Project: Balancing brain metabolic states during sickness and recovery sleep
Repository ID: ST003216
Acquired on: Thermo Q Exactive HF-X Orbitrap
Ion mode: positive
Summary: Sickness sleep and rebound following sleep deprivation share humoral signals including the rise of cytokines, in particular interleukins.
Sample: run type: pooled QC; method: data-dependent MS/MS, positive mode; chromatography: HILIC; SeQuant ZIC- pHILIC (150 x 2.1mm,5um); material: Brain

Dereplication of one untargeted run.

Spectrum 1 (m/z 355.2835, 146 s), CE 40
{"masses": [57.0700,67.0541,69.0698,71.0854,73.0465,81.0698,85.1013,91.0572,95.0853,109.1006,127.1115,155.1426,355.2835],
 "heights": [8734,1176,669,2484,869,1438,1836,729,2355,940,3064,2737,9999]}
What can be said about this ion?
Ion formula C21H39O4+; adduct and structure open. May be an in-source fragment.
Annotated peaks: 355.2835 C21H39O4+ precursor | 155.1426 C10H19O+ | 127.1115 C8H15O+ | 109.1006 C8H13+ | 95.0853 C7H11+ | 85.1013 C6H13+ | 81.0698 C6H9+ | 71.0854 C5H11+ | 69.0698 C5H9+ | 67.0541 C5H7+ | 57.0700 C4H9+

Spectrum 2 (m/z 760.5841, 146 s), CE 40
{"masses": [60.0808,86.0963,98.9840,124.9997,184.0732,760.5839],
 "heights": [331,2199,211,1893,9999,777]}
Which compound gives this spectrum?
Lipid: PC 34:1 (C42H82NO8P, [M+H]+).
Annotated peaks: 760.5839 C42H83NO8P+ precursor | 184.0732 C5H15NO4P+ | 124.9997 C2H6O4P+ | 86.0963 C5H12N+

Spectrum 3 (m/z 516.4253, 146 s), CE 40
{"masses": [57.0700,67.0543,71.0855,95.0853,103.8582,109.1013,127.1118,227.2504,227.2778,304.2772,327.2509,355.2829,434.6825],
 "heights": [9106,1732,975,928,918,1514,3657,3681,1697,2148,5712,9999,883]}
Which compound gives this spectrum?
Likely formula C29H54O6 ([M+NH4]+, ion C29H58NO6+).
Annotated peaks: 355.2829 C21H39O4+ | 127.1118 C8H15O+ | 109.1013 C8H13+ | 95.0853 C7H11+ | 71.0855 C5H11+ | 67.0543 C5H7+ | 57.0700 C4H9+

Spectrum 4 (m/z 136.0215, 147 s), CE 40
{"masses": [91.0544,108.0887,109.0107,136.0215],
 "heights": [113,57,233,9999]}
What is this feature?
Ion formula C7H6NS+; adduct and structure open.
Annotated peaks: 136.0215 C7H6NS+ precursor | 109.0107 C6H5S+

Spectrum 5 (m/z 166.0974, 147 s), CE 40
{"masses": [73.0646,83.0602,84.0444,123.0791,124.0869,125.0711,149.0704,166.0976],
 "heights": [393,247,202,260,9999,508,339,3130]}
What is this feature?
Ion formula C8H12N3O+; adduct and structure open.
Annotated peaks: 166.0976 C8H12N3O+ precursor | 125.0711 C6H9N2O+ | 124.0869 C6H10N3+

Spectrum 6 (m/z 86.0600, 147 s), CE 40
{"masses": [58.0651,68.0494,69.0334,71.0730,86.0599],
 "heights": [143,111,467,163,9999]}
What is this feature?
Likely formula C4H7NO ([M+H]+, ion C4H8NO+).
Annotated peaks: 86.0599 C4H8NO+ precursor | 69.0334 C4H5O+ | 68.0494 C4H6N+ | 58.0651 C3H8N+
Possible structures for C4H7NO [M+H]+ (probability): 2-Pyrrolidinone, OC1=NCCC1: 0.10 | something else: 0.90

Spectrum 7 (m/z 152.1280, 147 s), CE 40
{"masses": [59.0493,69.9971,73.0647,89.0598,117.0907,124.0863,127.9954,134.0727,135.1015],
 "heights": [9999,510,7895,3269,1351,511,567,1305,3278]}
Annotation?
Likely formula C6H14O3 ([M+NH4]+, ion C6H18NO3+).
Annotated peaks: 135.1015 C6H15O3+ | 117.0907 C6H13O2+ | 89.0598 C4H9O2+ | 73.0647 C4H9O+ | 59.0493 C3H7O+

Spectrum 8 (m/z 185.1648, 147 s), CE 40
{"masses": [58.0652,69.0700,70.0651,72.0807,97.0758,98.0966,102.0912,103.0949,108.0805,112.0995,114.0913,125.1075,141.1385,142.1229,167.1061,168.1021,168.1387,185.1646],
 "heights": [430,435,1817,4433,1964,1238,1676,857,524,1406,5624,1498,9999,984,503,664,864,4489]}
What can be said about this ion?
Ion formula C10H21N2O+; adduct and structure open.
Annotated peaks: 185.1646 C10H21N2O+ precursor | 168.1387 C10H18NO+ | 142.1229 C8H16NO+ | 141.1385 C8H17N2+ | 125.1075 C7H13N2+ | 114.0913 C6H12NO+ | 108.0805 C7H10N+ | 102.0912 C5H12NO+ | 98.0966 C6H12N+ | 97.0758 C5H9N2+ | 72.0807 C4H10N+ | 70.0651 C4H8N+ | 69.0700 C5H9+ | 58.0652 C3H8N+

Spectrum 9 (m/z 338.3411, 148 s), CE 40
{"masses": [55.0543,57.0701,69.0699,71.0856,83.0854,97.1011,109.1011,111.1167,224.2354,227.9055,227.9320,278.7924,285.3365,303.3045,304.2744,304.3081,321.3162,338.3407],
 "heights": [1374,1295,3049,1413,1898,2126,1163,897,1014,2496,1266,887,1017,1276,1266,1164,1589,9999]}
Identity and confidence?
Ion formula C22H44NO+; adduct and structure open.
Annotated peaks: 338.3407 C22H44NO+ precursor | 303.3045 C22H39+ | 111.1167 C8H15+ | 109.1011 C8H13+ | 97.1011 C7H13+ | 83.0854 C6H11+ | 71.0856 C5H11+ | 69.0699 C5H9+ | 57.0701 C4H9+ | 55.0543 C4H7+

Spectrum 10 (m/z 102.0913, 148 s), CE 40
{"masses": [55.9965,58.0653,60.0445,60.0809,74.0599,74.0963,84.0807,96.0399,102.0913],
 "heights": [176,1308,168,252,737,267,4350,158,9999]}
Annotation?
Ion formula C5H12NO+; adduct and structure open.
Annotated peaks: 102.0913 C5H12NO+ precursor | 84.0807 C5H10N+ | 74.0963 C4H12N+ | 74.0599 C3H8NO+ | 60.0809 C3H10N+ | 58.0653 C3H8N+

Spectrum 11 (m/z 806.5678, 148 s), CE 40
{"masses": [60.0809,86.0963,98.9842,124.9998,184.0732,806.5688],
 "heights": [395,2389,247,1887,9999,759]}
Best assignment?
Fragments are those of a phosphatidylcholine. Mass fits PC 38:6, C46H80NO8P, as [M+H]+.
Annotated peaks: 806.5688 C46H81NO8P+ precursor | 184.0732 C5H15NO4P+ | 124.9998 C2H6O4P+ | 86.0963 C5H12N+

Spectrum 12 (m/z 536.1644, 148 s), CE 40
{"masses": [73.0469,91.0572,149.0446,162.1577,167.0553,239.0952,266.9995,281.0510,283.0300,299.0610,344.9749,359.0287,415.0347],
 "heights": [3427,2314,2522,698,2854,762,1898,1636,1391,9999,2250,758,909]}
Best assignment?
Unknown.

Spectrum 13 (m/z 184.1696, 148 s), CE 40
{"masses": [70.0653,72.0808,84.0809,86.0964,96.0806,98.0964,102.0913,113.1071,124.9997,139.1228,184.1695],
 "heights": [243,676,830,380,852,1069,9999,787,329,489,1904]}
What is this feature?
Ion formula C11H22NO+; adduct and structure open.
Annotated peaks: 184.1695 C11H22NO+ precursor | 102.0913 C5H12NO+ | 98.0964 C6H12N+ | 96.0806 C6H10N+ | 84.0809 C5H10N+ | 72.0808 C4H10N+

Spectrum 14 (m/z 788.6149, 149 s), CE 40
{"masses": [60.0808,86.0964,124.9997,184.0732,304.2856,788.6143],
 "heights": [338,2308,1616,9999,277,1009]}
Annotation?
[M+H]+ of PC 36:1, C44H86NO8P (rule-based lipid annotation).
Annotated peaks: 788.6143 C44H87NO8P+ precursor | 184.0732 C5H15NO4P+ | 124.9997 C2H6O4P+ | 86.0964 C5H12N+

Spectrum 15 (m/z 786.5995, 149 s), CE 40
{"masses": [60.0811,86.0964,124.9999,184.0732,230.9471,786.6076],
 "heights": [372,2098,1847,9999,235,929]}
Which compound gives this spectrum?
PC 36:2, C44H84NO8P, [M+H]+; phosphatidylcholine by its class-specific fragments. Sum composition; the individual chains are not resolved.
Annotated peaks: 786.6076 C44H85NO8P+ precursor | 184.0732 C5H15NO4P+ | 124.9999 C2H6O4P+ | 86.0964 C5H12N+

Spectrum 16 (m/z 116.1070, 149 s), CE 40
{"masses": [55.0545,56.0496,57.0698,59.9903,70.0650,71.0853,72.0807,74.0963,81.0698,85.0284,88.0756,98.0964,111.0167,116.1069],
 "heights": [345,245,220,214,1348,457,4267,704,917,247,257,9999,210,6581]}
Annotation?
Ion formula C6H14NO+; adduct and structure open. May be an in-source fragment.
Annotated peaks: 116.1069 C6H14NO+ precursor | 98.0964 C6H12N+ | 81.0698 C6H9+ | 74.0963 C4H12N+ | 72.0807 C4H10N+ | 71.0853 C5H11+ | 70.0650 C4H8N+

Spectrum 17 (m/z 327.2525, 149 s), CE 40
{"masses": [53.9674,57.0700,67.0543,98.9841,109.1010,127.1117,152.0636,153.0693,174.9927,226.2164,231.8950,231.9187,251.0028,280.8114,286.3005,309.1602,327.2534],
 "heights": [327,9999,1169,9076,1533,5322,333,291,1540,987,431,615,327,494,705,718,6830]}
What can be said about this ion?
Ion formula C19H35O4+; adduct and structure open. May be an in-source fragment.
Annotated peaks: 327.2534 C19H35O4+ precursor | 127.1117 C8H15O+ | 109.1010 C8H13+ | 67.0543 C5H7+ | 57.0700 C4H9+

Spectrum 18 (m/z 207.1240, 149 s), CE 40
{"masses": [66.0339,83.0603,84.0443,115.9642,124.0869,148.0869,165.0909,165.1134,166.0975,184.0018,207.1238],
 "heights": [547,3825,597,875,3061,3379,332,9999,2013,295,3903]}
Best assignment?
Ion formula C10H15N4O+; adduct and structure open.
Annotated peaks: 207.1238 C10H15N4O+ precursor | 166.0975 C8H12N3O+ | 165.1134 C8H13N4+ | 148.0869 C8H10N3+ | 124.0869 C6H10N3+ | 84.0443 C4H6NO+ | 83.0603 C4H7N2+ | 66.0339 C4H4N+

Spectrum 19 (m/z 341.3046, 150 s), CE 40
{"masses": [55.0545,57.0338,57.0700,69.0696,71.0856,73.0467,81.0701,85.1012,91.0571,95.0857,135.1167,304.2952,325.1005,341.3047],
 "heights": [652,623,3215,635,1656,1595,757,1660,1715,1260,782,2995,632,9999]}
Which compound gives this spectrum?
Ion formula C21H41O3+; adduct and structure open. Likely class: Glycerolipids. May be an in-source fragment.
Annotated peaks: 341.3047 C21H41O3+ precursor | 135.1167 C10H15+ | 95.0857 C7H11+ | 85.1012 C6H13+ | 81.0701 C6H9+ | 71.0856 C5H11+ | 69.0696 C5H9+ | 57.0700 C4H9+ | 57.0338 C3H5O+ | 55.0545 C4H7+

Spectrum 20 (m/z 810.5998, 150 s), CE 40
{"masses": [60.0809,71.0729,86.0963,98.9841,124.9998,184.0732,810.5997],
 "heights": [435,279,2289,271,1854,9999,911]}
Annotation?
Fragments are those of a phosphatidylcholine. Mass fits PC 38:4, C46H84NO8P, as [M+H]+. Only the total of carbons and double bonds is known.
Annotated peaks: 810.5997 C46H85NO8P+ precursor | 184.0732 C5H15NO4P+ | 124.9998 C2H6O4P+ | 86.0963 C5H12N+ | 60.0809 C3H10N+

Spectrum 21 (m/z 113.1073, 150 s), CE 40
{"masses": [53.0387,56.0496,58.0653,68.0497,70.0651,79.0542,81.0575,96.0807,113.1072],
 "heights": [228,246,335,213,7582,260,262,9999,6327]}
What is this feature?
Ion formula C6H13N2+; adduct and structure open.
Annotated peaks: 113.1072 C6H13N2+ precursor | 96.0807 C6H10N+ | 70.0651 C4H8N+

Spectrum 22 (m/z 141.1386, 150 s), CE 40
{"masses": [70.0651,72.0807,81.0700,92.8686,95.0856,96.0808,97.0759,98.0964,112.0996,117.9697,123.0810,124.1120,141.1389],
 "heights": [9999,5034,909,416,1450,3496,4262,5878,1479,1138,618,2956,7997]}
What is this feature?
Ion formula C8H17N2+; adduct and structure open.
Annotated peaks: 141.1389 C8H17N2+ precursor | 124.1120 C8H14N+ | 98.0964 C6H12N+ | 97.0759 C5H9N2+ | 96.0808 C6H10N+ | 95.0856 C7H11+ | 81.0700 C6H9+ | 72.0807 C4H10N+ | 70.0651 C4H8N+

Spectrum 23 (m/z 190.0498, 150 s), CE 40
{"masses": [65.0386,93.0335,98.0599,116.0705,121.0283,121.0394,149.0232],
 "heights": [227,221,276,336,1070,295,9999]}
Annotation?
Ion formula C10H8NO3+; adduct and structure open.
Annotated peaks: 149.0232 C8H5O3+ | 121.0283 C7H5O2+

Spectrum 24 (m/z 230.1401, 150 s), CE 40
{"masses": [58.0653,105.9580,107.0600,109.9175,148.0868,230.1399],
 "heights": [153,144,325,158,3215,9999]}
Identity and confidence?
Best ion formula, uncertain: C12H16N5+.
Annotated peaks: 230.1399 C12H16N5+ precursor | 148.0868 C8H10N3+ | 107.0600 C6H7N2+ | 58.0653 C3H8N+

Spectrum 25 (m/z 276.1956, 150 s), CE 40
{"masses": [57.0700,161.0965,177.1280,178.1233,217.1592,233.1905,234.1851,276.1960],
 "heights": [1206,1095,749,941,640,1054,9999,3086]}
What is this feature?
Ion formula C17H26NO2+; adduct and structure open.
Annotated peaks: 276.1960 C17H26NO2+ precursor | 234.1851 C15H24NO+ | 233.1905 C16H25O+ | 217.1592 C15H21O+ | 178.1233 C11H16NO+ | 177.1280 C12H17O+ | 161.0965 C11H13O+ | 57.0700 C4H9+

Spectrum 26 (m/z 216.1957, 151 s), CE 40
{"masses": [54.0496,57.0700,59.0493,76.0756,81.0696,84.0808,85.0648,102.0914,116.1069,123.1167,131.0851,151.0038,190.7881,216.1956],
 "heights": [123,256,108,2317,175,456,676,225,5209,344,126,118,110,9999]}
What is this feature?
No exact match. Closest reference: 4-Hydroxy-1-(2-hydroxyethyl)-2,2,6,6-tetramethylpiperidine, CC1(C)CC(O)CC(C)(C)N1CCO ([M+H]+ 202.1802), shifted by +14.0157 (+CH2). That gives C12H25NO2 ([M+H]+). Reads as one more CH2 (methylated form or homolog). The scaffold is a hypothesis.
Annotated peaks: 216.1956 C12H26NO2+ precursor | 123.1167 C9H15+ | 116.1069 C6H14NO+ | 102.0914 C5H12NO+ | 85.0648 C5H9O+ | 84.0808 C5H10N+ | 81.0696 C6H9+ | 76.0756 C3H10NO+ | 59.0493 C3H7O+ | 57.0700 C4H9+

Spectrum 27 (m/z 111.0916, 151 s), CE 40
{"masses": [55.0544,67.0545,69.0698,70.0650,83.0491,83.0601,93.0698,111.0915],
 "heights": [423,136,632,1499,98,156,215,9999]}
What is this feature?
Ion formula C6H11N2+; adduct and structure open.
Annotated peaks: 111.0915 C6H11N2+ precursor | 83.0601 C4H7N2+ | 70.0650 C4H8N+ | 69.0698 C5H9+ | 67.0545 C5H7+ | 55.0544 C4H7+

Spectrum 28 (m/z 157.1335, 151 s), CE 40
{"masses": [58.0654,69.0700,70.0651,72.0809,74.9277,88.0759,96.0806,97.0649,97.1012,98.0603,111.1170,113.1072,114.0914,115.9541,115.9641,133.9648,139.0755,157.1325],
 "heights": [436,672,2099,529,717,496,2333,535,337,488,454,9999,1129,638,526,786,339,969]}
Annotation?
Ion formula C8H17N2O+; adduct and structure open.
Annotated peaks: 157.1325 C8H17N2O+ precursor | 114.0914 C6H12NO+ | 113.1072 C6H13N2+ | 98.0603 C5H8NO+ | 97.0649 C6H9O+ | 96.0806 C6H10N+ | 88.0759 C4H10NO+ | 72.0809 C4H10N+ | 70.0651 C4H8N+ | 69.0700 C5H9+ | 58.0654 C3H8N+

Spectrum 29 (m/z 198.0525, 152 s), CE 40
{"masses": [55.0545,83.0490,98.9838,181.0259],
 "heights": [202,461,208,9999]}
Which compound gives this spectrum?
Ion formula C5H13NO5P+; adduct and structure open.
Annotated peaks: 181.0259 C5H10O5P+ | 83.0490 C5H7O+
Possible structures for C5H9O5P [M+NH4]+ (probability): O=P12OCC(CO)(CO1)CO2: 0.22 | something else: 0.78
